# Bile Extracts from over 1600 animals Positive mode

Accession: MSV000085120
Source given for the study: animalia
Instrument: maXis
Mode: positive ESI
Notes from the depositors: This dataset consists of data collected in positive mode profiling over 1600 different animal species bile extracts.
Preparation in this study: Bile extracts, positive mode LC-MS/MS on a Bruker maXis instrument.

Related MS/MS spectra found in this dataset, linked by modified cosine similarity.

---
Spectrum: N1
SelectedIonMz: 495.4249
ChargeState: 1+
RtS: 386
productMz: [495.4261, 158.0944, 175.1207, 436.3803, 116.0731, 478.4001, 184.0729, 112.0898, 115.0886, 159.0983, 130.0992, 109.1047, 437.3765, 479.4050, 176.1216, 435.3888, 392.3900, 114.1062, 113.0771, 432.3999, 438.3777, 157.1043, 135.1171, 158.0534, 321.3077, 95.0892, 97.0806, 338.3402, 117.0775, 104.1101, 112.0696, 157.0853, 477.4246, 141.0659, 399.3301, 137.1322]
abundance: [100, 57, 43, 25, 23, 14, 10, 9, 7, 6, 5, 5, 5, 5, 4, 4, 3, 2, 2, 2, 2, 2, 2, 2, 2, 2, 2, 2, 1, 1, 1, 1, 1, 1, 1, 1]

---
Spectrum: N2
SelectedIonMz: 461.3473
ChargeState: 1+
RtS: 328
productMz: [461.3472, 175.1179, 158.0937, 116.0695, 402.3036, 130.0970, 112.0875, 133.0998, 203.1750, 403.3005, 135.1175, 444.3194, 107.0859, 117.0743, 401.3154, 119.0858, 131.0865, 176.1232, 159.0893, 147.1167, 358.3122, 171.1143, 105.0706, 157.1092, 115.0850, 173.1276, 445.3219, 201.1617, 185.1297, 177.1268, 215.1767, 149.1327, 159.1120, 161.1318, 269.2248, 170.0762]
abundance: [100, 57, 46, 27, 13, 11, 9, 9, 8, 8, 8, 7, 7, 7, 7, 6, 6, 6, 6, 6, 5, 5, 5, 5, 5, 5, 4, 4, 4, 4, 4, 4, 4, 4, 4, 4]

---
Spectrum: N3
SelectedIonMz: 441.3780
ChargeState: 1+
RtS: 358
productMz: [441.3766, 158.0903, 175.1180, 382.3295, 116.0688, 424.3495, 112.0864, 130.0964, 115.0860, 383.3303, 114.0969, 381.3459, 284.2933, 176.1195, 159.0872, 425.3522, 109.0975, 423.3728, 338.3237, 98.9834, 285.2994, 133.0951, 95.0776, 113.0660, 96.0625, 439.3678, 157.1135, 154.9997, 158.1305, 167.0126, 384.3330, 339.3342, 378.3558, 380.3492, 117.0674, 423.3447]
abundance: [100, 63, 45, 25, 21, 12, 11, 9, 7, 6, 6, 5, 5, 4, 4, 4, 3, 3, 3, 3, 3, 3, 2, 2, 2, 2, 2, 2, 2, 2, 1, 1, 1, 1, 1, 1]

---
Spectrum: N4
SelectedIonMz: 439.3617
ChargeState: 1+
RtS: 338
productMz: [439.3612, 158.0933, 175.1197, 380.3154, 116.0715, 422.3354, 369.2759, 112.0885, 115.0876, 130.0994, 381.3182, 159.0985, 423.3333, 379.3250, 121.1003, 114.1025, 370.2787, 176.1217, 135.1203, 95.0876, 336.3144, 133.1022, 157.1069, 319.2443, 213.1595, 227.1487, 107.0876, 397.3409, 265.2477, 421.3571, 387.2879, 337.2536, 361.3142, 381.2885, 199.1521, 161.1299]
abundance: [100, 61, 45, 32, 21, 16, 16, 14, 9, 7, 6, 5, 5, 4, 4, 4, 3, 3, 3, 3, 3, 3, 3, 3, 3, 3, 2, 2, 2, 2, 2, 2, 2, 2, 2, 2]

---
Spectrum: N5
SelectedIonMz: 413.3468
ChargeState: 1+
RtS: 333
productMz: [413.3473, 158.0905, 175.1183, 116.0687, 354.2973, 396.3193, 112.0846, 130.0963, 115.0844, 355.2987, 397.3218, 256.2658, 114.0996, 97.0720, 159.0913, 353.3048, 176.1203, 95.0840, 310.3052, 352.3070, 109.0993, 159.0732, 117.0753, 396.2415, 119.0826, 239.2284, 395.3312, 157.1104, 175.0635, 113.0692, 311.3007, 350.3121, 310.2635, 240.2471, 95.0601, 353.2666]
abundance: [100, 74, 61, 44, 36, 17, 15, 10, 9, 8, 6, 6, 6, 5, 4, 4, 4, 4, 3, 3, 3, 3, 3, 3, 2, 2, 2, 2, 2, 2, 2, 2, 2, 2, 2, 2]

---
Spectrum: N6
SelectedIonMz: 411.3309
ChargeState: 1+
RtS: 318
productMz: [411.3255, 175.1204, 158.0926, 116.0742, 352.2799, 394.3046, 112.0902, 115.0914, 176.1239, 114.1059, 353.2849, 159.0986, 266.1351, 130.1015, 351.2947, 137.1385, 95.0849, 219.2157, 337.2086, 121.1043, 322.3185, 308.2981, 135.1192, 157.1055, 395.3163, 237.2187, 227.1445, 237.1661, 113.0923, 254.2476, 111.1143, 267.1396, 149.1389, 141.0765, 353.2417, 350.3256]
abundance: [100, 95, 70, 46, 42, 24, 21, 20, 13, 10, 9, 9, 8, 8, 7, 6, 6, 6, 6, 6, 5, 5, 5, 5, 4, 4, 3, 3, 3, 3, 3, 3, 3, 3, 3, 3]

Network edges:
N3 vs N5: delta m/z 28.0312, +C2H4
N4 vs N5: delta m/z 26.0149, +C2H2
N2 vs N5: delta m/z 48.0005, +C4
N1 vs N3: delta m/z 54.0469, +C4H6
N4 vs N6: delta m/z 28.0308, +C2H4

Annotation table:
N5: Neutral formula C22H44N4O3 ([M+H]+); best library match C16:0 N-Acyl Arginine, SMILES CCCCCCCCCCCCCCCC(=O)NC(CCCN=C(N)N)C(=O)O. Chain, branch and double-bond positions are not determined.
N3: Level 2: C24H48N4O3 | [M+H]+ | CCCCCCCCCCCCCCCCCC(=O)NC(CCCN=C(N)N)C(=O)O Branching and double-bond position are not determined by this spectrum.
N4: C24H47N4O3+; most likely C24H46N4O3 as [M+H]+. No structure assigned.
N2: Level 3: C26H44N4O3 | [M+H]+ | FA 20:4 amide of arginine or isomer.
N1: C28H55N4O3+; most likely C28H54N4O3 as [M+H]+. No structure assigned.
N6: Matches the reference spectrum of FA 16:1 amide of arginine: C22H42N4O3, ion [M+H]+.
